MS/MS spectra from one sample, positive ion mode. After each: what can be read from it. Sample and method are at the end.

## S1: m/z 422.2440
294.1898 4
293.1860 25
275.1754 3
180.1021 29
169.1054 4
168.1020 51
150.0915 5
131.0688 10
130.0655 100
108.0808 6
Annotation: Ion C25H32N3O3+, likely [M+H]+ of C25H31N3O3; structure open. Estimated probability 0.90. RT 4.3 min.
Annotated peaks: 293.1860 C16H25N2O3+ (loss of C9H7N); 180.1021 C10H14NO2+; 168.1020 C9H14NO2+; 150.0915 C9H12NO+; 130.0655 C9H8N+; 108.0808 C7H10N+

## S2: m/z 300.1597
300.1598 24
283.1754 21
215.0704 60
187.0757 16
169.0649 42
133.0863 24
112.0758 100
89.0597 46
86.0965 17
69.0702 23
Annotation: Ion C18H22NO3+, likely [M+H]+ of C18H21NO3; structure open. Estimated probability 0.97. RT 4.3 min.
Annotated peaks: 300.1598 precursor; 215.0704 C13H11O3+ (loss of C5H11N); 187.0757 C12H11O2+ (loss of C6H11NO); 169.0649 C12H9O+ (loss of C6H13NO2); 112.0758 C6H10NO+ (loss of C12H12O2); 86.0965 C5H12N+; 69.0702 C5H9+
Chance of each structure for C18H21NO3 [M+H]+: O=C(C=CC=CC=Cc1ccc(O)c(O)c1)N1CCCCC1 (49%); none of these (51%)

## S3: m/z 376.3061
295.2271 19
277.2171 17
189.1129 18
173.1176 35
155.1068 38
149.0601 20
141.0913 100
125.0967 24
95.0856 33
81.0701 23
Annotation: Ion C20H42NO5+, likely [M+NH4]+ of C20H38O5; structure open. Estimated probability 0.92. RT 4.3 min.
Annotated peaks: 295.2271 C18H31O3+ (loss of C2H11NO2); 277.2171 C18H29O2+ (loss of C2H13NO3); 189.1129 C9H17O4+ (loss of C11H25NO); 173.1176 C9H17O3+; 155.1068 C9H15O2+; 149.0601 C9H9O2+; 141.0913 C8H13O2+; 125.0967 C8H13O+; 95.0856 C7H11+; 81.0701 C6H9+

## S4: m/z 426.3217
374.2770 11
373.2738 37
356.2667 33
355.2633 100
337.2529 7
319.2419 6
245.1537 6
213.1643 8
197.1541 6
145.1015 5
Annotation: Level 2: cholic acid | C24H40O5 | [M+NH4]+ | C1C2C(C(O)CC3CC(O)CCC32C)C2CCC(C(C)CCC(=O)O)C2(C)C1O. RT 4.3 min.
Annotated peaks: 373.2738 C24H37O3+ (loss of 2 H2O + NH3); 355.2633 C24H35O2+ (loss of H9NO3); 337.2529 C24H33O+ (loss of H11NO4); 213.1643 C16H21+; 145.1015 C11H13+

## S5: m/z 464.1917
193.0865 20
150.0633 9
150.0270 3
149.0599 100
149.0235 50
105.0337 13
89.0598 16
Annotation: Ion C23H30NO9+, likely [M+NH4]+ of C23H26O9; structure open. Class: Benzene and substituted derivatives. Estimated probability 0.99. RT 4.3 min.
Annotated peaks: 193.0865 C11H13O3+; 149.0599 C9H9O2+; 149.0235 C8H5O3+; 105.0337 C7H5O+; 89.0598 C4H9O2+
Chance of each structure for C23H26O9 [M+NH4]+: O=C(OCCOCCOC(=O)c1ccccc1C(=O)OCCOCCO)c1ccccc1 (in silico) (23%); none of these (77%)

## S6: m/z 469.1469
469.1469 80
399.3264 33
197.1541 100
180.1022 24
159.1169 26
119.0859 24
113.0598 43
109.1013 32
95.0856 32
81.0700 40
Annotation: Ion C23H26NaO9+, likely [M+Na]+ of C23H26O9; structure open. Class: Benzene and substituted derivatives. This ion alone may not settle the call. Estimated probability 0.93. RT 4.3 min.
Annotated peaks: 469.1469 precursor; 197.1541 C12H21O2+; 159.1169 C12H15+; 119.0859 C9H11+; 113.0598 C6H9O2+; 109.1013 C8H13+; 95.0856 C7H11+; 81.0700 C6H9+

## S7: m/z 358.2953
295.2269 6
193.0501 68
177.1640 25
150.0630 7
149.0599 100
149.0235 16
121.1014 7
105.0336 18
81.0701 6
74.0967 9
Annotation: Composition C20H40NO4+; not identified further. This ion alone may not settle the call. Estimated probability 0.92. RT 4.3 min.
Annotated peaks: 295.2269 C18H31O3+ (loss of C2H9NO); 177.1640 C13H21+ (loss of C7H19NO4); 149.0599 C9H9O2+; 121.1014 C9H13+; 105.0336 C7H5O+; 81.0701 C6H9+; 74.0967 C4H12N+

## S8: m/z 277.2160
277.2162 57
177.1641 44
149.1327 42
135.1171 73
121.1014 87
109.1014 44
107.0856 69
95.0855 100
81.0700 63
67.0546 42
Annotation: Composition C18H29O2+; not identified further. Class: Fatty Acyls. Estimated probability 1.00. RT 4.3 min.
Annotated peaks: 277.2162 precursor; 177.1641 C13H21+ (loss of C5H8O2); 149.1327 C11H17+ (loss of C7H12O2); 135.1171 C10H15+ (loss of C8H14O2); 121.1014 C9H13+ (loss of C9H16O2); 109.1014 C8H13+ (loss of C10H16O2); 107.0856 C8H11+ (loss of C10H18O2); 95.0855 C7H11+ (loss of C11H18O2); 81.0700 C6H9+ (loss of C12H20O2); 67.0546 C5H7+

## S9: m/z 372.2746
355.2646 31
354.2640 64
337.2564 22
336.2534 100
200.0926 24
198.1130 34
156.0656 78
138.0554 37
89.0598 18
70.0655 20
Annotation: Ion C20H38NO5+, likely [M+H]+ of C20H37NO5; structure open. Estimated probability 0.72. RT 4.3 min.
Annotated peaks: 354.2640 C20H36NO4+ (loss of H2O); 336.2534 C20H34NO3+ (loss of 2 H2O); 200.0926 C9H14NO4+ (loss of C11H24O); 198.1130 C10H16NO3+ (loss of C10H22O2); 156.0656 C7H10NO3+; 138.0554 C7H8NO2+; 70.0655 C4H8N+

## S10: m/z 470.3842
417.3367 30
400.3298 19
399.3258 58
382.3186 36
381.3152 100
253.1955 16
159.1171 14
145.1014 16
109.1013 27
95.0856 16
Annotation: Ion C27H52NO5+, likely [M+NH4]+ of C27H48O5; structure open. Class: Steroids and steroid derivatives. Estimated probability 0.99. RT 4.4 min.
Annotated peaks: 417.3367 C27H45O3+ (loss of 2 H2O + NH3); 399.3258 C27H43O2+ (loss of H9NO3); 381.3152 C27H41O+ (loss of H11NO4); 253.1955 C19H25+; 159.1171 C12H15+; 145.1014 C11H13+; 109.1013 C8H13+; 95.0856 C7H11+
Chance of each structure for C27H48O5 [M+NH4]+: 5beta-Bufol, CC(CCCC(C)(O)CO)C1CCC2C3C(O)CC4CC(O)CCC4(C)C3CC(O)C12C (14%); 5b-Cholestane-3a,7a,12a,24,25-pentol, CC(CCC(O)C(C)(C)O)C1CCC2C3C(O)CC4CC(O)CCC4(C)C3CC(O)C12C (8%); 5b-Cholestane-3a,7a,12a,23R,25-pentol, CC(CC(O)CC(C)(C)O)C1CCC2C3C(O)CC4CC(O)CCC4(C)C3CC(O)C12C (5%); 5beta-cholestane-3alpha,7alpha,12alpha,24,26-pentol, CC(CO)C(O)CCC(C)C1CCC2C3C(O)CC4CC(O)CCC4(C)C3CC(O)C12C (4%); none of these (69%)

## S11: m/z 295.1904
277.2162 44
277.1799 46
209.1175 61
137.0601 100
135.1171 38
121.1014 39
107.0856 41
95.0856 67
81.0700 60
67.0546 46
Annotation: Composition C17H27O4+; not identified further. Possibly formed in the source. Estimated probability 0.99. RT 4.4 min.
Annotated peaks: 277.1799 C17H25O3+ (loss of H2O); 209.1175 C12H17O3+ (loss of C5H10O); 137.0601 C8H9O2+ (loss of C9H18O2); 135.1171 C10H15+ (loss of C7H12O4); 121.1014 C9H13+ (loss of C8H14O4); 107.0856 C8H11+ (loss of C9H16O4); 95.0856 C7H11+; 81.0700 C6H9+; 67.0546 C5H7+

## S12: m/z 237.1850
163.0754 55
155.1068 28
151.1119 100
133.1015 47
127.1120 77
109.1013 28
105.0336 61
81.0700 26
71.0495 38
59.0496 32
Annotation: Composition C15H25O2+; not identified further. Estimated probability 1.00. RT 4.4 min.
Annotated peaks: 155.1068 C9H15O2+ (loss of C6H10); 151.1119 C10H15O+ (loss of C5H10O); 133.1015 C10H13+ (loss of C5H12O2); 127.1120 C8H15O+ (loss of C7H10O); 109.1013 C8H13+ (loss of C7H12O2); 105.0336 C7H5O+ (loss of C8H20O); 81.0700 C6H9+ (loss of C9H16O2); 71.0495 C4H7O+ (loss of C11H18O); 59.0496 C3H7O+ (loss of C12H18O)

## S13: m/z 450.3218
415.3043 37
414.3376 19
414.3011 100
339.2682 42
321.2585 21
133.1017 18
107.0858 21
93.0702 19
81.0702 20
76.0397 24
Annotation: [M+H]+ of C26H43NO5: Glycoursodeoxycholic acid, CC(CCC(=O)NCC(=O)O)C1CCC2C3C(O)CC4CC(O)CCC4(C)C3CCC12C, or an isomer much like it. Class: Steroids and steroid derivatives. Estimated probability 0.96. RT 4.4 min.
Annotated peaks: 414.3011 C26H40NO3+ (loss of 2 H2O); 339.2682 C24H35O+ (loss of C2H9NO4); 321.2585 C24H33+ (loss of C2H11NO5); 133.1017 C10H13+; 107.0858 C8H11+; 93.0702 C7H9+; 81.0702 C6H9+; 76.0397 C2H6NO2+
Chance of each structure for C26H43NO5 [M+H]+: Glycoursodeoxycholic acid, CC(CCC(=O)NCC(=O)O)C1CCC2C3C(O)CC4CC(O)CCC4(C)C3CCC12C (38%); glycodeoxycholic acid, CC(CCC(=O)NCC(=O)O)C1CCC2C3CCC4CC(O)CCC4(C)C3CC(O)C12C (6%); Glycohyodeoxycholic acid, CC(CCC(=O)NCC(=O)O)C1CCC2C3CC(O)C4CC(O)CCC4(C)C3CCC12C (5%); none of these (51%)

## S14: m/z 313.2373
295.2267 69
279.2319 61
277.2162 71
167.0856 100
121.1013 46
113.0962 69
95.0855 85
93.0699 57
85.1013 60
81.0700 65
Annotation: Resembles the [M+H-H2O]+ spectrum of 8-hydroxy-8-(3-octyloxiran-2-yl)octanoic acid (CCCCCCCCC1OC1C(O)CCCCCCC(=O)O, m/z 297.2424); the precursor differs by +O. That gives C18H33O4+. Treat the relationship as a lead only. RT 4.5 min.
Annotated peaks: 295.2267 C18H31O3+ (loss of H2O); 277.2162 C18H29O2+ (loss of 2 H2O); 121.1013 C9H13+ (loss of C9H20O4); 113.0962 C7H13O+; 95.0855 C7H11+; 93.0699 C7H9+; 85.1013 C6H13+; 81.0700 C6H9+

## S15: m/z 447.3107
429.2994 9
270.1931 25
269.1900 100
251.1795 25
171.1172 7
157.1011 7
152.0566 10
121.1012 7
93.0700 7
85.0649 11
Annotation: Composition C27H43O5+; not identified further. Class: Steroids and steroid derivatives. Estimated probability 0.94. RT 4.5 min.
Annotated peaks: 429.2994 C27H41O4+ (loss of H2O); 269.1900 C19H25O+ (loss of C8H18O4); 171.1172 C13H15+; 157.1011 C12H13+; 121.1012 C9H13+; 93.0700 C7H9+; 85.0649 C5H9O+

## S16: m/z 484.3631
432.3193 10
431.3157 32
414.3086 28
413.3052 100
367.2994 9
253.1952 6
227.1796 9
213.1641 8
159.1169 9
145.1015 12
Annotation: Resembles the [M+NH4]+ spectrum of trihydroxycholestanoic acid (CC(CCCC(C)C1CCC2C3C(O)CC4CC(O)CCC4(C)C3CC(O)C12C)C(=O)O, m/z 468.3684); the precursor differs by +O. So [M+NH4]+ of C27H46O6. Suggests an extra oxygen (hydroxylated or oxidized form). The link is tentative. RT 4.5 min.
Annotated peaks: 431.3157 C27H43O4+ (loss of 2 H2O + NH3); 413.3052 C27H41O3+ (loss of H9NO3); 253.1952 C19H25+; 227.1796 C17H23+; 213.1641 C16H21+; 159.1169 C12H15+; 145.1015 C11H13+

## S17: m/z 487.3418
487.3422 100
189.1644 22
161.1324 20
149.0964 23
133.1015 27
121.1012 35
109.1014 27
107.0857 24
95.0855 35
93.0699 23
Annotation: Ion C30H47O5+, likely [M+H]+ of C30H46O5; structure open. Estimated probability 0.71. RT 4.5 min.
Annotated peaks: 487.3422 precursor; 189.1644 C14H21+; 161.1324 C12H17+; 149.0964 C10H13O+; 133.1015 C10H13+; 121.1012 C9H13+; 109.1014 C8H13+; 107.0857 C8H11+; 95.0855 C7H11+; 93.0699 C7H9+
Chance of each structure for C30H46O5 [M+H]+: CC1(C(=O)O)CCC2(C)CCC3(C)C(=CC(=O)C4C5(C)CC(O)C(O)C(C)(C)C5CCC43C)C2C1 (6%); CC1(C(=O)O)CCC2(C)CCC3(C)C(=CC(=O)C4C5(C)CCC(O)(O)C(C)(C)C5CCC43C)C2C1 (5%); none of these (89%)

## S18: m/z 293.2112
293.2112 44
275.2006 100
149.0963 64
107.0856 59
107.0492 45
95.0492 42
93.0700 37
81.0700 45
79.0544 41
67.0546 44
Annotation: Composition C18H29O3+; not identified further. Estimated probability 1.00. RT 4.5 min.
Annotated peaks: 293.2112 precursor; 275.2006 C18H27O2+ (loss of H2O); 149.0963 C10H13O+ (loss of C8H16O2); 107.0856 C8H11+ (loss of C10H18O3); 107.0492 C7H7O+ (loss of C11H22O2); 95.0492 C6H7O+ (loss of C12H22O2); 93.0700 C7H9+; 81.0700 C6H9+; 79.0544 C6H7+; 67.0546 C5H7+

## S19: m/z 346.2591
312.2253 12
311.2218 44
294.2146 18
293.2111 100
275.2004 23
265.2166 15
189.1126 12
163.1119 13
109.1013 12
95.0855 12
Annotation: Ion C18H36NO5+, likely [M+NH4]+ of C18H32O5; structure open. Class: Fatty Acyls. Estimated probability 0.97. RT 4.5 min.
Annotated peaks: 311.2218 C18H31O4+ (loss of H2O + NH3); 293.2111 C18H29O3+ (loss of 2 H2O + NH3); 275.2004 C18H27O2+ (loss of H9NO3); 265.2166 C17H29O2+ (loss of CH7NO3); 189.1126 C9H17O4+ (loss of C9H19NO); 163.1119 C11H15O+ (loss of C7H21NO4); 109.1013 C8H13+; 95.0855 C7H11+

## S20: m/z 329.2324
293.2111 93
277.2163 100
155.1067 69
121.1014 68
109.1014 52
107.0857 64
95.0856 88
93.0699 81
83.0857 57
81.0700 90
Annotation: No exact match. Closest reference: FA 18:2;O ([M+H]+ 297.2424), shifted by +31.9898 (+O2). Formula C18H32O5, [M+H]+. Treat the relationship as a lead only. RT 4.5 min.
Annotated peaks: 293.2111 C18H29O3+ (loss of 2 H2O); 155.1067 C9H15O2+ (loss of C9H18O3); 121.1014 C9H13+; 109.1014 C8H13+; 107.0857 C8H11+; 95.0856 C7H11+; 93.0699 C7H9+; 83.0857 C6H11+; 81.0700 C6H9+

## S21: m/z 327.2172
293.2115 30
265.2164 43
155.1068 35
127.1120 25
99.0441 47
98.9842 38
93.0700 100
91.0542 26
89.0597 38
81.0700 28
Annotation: Ion formula probably C18H31O5+. Estimated probability 0.78. RT 4.6 min.
Annotated peaks: 265.2164 C17H29O2+ (loss of CH2O3); 155.1068 C9H15O2+ (loss of C9H16O3); 127.1120 C8H15O+; 99.0441 C5H7O2+; 93.0700 C7H9+; 91.0542 C7H7+; 81.0700 C6H9+

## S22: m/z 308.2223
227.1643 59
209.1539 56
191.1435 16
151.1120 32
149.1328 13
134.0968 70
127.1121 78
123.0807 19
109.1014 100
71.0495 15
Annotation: Composition C18H30NO3+; not identified further. Estimated probability 0.99. RT 4.6 min.
Annotated peaks: 227.1643 C13H23O3+ (loss of C5H7N); 209.1539 C13H21O2+ (loss of C5H9NO); 191.1435 C13H19O+ (loss of C5H11NO2); 151.1120 C10H15O+ (loss of C8H15NO2); 149.1328 C11H17+ (loss of C7H13NO3); 134.0968 C9H12N+ (loss of C9H18O3); 127.1121 C8H15O+ (loss of C10H15NO2); 123.0807 C8H11O+ (loss of C10H19NO2); 109.1014 C8H13+ (loss of C10H17NO3); 71.0495 C4H7O+

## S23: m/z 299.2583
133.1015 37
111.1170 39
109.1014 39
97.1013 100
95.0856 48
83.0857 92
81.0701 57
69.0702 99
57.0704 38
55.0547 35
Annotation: Composition C18H35O3+; not identified further. Estimated probability 1.00. RT 4.6 min.
Annotated peaks: 133.1015 C10H13+ (loss of C8H22O3); 111.1170 C8H15+ (loss of C10H20O3); 109.1014 C8H13+ (loss of C10H22O3); 97.1013 C7H13+; 95.0856 C7H11+; 83.0857 C6H11+; 81.0701 C6H9+; 69.0702 C5H9+; 57.0704 C4H9+; 55.0547 C4H7+

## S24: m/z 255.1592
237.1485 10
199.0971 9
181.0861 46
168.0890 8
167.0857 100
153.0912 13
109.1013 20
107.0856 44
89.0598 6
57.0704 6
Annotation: Composition C14H23O4+; not identified further. Estimated probability 0.93. RT 4.6 min.
Annotated peaks: 237.1485 C14H21O3+ (loss of H2O); 199.0971 C10H15O4+ (loss of C4H8); 181.0861 C10H13O3+ (loss of C4H10O); 167.0857 C13H11+ (loss of CH12O4); 153.0912 C9H13O2+ (loss of C5H10O2); 109.1013 C8H13+ (loss of C6H10O4); 107.0856 C8H11+ (loss of C6H12O4); 57.0704 C4H9+ (loss of C10H14O4)

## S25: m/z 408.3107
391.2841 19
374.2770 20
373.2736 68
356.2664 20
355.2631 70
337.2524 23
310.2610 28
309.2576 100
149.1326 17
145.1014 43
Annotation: Formula C24H38O4, ion [M+NH4]+. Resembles 12-Ketolithocholic acid (C(CC(=O)O)C(C)C1CCC2C3CCC4CC(O)CCC4(C)C3CC(=O)C12C) but not peak for peak; possibly an isomer. RT 4.7 min.
Annotated peaks: 391.2841 C24H39O4+ (loss of NH3); 373.2736 C24H37O3+ (loss of H2O + NH3); 355.2631 C24H35O2+ (loss of 2 H2O + NH3); 337.2524 C24H33O+ (loss of H9NO3); 309.2576 C23H33+ (loss of CH9NO4); 149.1326 C11H17+; 145.1014 C11H13+

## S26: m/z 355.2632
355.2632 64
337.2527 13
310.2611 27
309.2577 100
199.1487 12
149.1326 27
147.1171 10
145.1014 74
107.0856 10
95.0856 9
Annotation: Composition C24H35O2+; not identified further. Class: Steroids and steroid derivatives. Estimated probability 1.00. RT 4.7 min.
Annotated peaks: 355.2632 precursor; 337.2527 C24H33O+ (loss of H2O); 309.2577 C23H33+ (loss of CH2O2); 199.1487 C15H19+ (loss of C9H16O2); 149.1326 C11H17+; 147.1171 C11H15+; 145.1014 C11H13+; 107.0856 C8H11+; 95.0856 C7H11+

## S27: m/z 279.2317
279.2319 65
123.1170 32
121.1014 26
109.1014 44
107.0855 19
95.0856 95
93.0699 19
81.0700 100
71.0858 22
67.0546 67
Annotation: Composition C18H31O2+; not identified further. Estimated probability 1.00. RT 4.7 min.
Annotated peaks: 279.2319 precursor; 123.1170 C9H15+ (loss of C9H16O2); 121.1014 C9H13+ (loss of C9H18O2); 109.1014 C8H13+ (loss of C10H18O2); 107.0855 C8H11+ (loss of C10H20O2); 95.0856 C7H11+ (loss of C11H20O2); 93.0699 C7H9+ (loss of C11H22O2); 81.0700 C6H9+ (loss of C12H22O2); 71.0858 C5H11+; 67.0546 C5H7+

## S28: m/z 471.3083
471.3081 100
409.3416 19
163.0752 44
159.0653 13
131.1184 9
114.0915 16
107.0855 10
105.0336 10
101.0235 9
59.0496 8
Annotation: Ion C27H44NaO5+, likely [M+Na]+ of C27H44O5; structure open. Class: Steroids and steroid derivatives. This ion alone may not settle the call. Estimated probability 0.91. RT 4.7 min.
Annotated peaks: 471.3081 precursor; 163.0752 C10H11O2+; 159.0653 C7H11O4+; 107.0855 C8H11+; 105.0336 C7H5O+; 101.0235 C4H5O3+; 59.0496 C3H7O+

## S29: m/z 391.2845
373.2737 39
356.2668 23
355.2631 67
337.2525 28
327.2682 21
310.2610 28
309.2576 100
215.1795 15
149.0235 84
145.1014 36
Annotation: [M+H]+ of C24H38O4. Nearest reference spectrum 12-Ketolithocholic acid, CC(CCC(=O)O)C1CCC2C3CCC4CC(O)CCC4(C)C3CC(=O)C12C; the fit is partial, so an isomer is as likely. Compound class: Lipids and lipid-like molecules / Steroids and steroid derivatives. RT 4.7 min.
Annotated peaks: 373.2737 C24H37O3+ (loss of H2O); 355.2631 C24H35O2+ (loss of 2 H2O); 337.2525 C24H33O+ (loss of 3 H2O); 327.2682 C23H35O+ (loss of CH2O2 + H2O); 309.2576 C23H33+ (loss of CH6O4); 215.1795 C16H23+ (loss of C8H16O4); 149.0235 C8H5O3+; 145.1014 C11H13+

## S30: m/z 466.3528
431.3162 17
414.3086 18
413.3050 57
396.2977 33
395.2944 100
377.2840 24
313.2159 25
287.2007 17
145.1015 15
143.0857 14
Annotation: Ion C27H48NO5+, likely [M+NH4]+ of C27H44O5; structure open. Class: Steroids and steroid derivatives. Estimated probability 0.98. RT 4.7 min.
Annotated peaks: 431.3162 C27H43O4+ (loss of H2O + NH3); 413.3050 C27H41O3+ (loss of 2 H2O + NH3); 395.2944 C27H39O2+ (loss of H9NO3); 377.2840 C27H37O+ (loss of H11NO4); 145.1015 C11H13+; 143.0857 C11H11+
Chance of each structure for C27H44O5 [M+NH4]+: 3alpha,12alpha-Dihydroxy-7-oxo-5beta-cholestan-26-oic acid, CC(CCCC(C)C1CCC2C3C(=O)CC4CC(O)CCC4(C)C3CC(O)C12C)C(=O)O (15%); CC1(C)CCC(C(C)(O)C2CCC3(O)C4=CCC5CC(O)C(O)CC5(C)C4CCC23C)O1 (4%); none of these (81%)

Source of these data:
Source: Homo sapiens
Mass spectrometer: Q Exactive
Study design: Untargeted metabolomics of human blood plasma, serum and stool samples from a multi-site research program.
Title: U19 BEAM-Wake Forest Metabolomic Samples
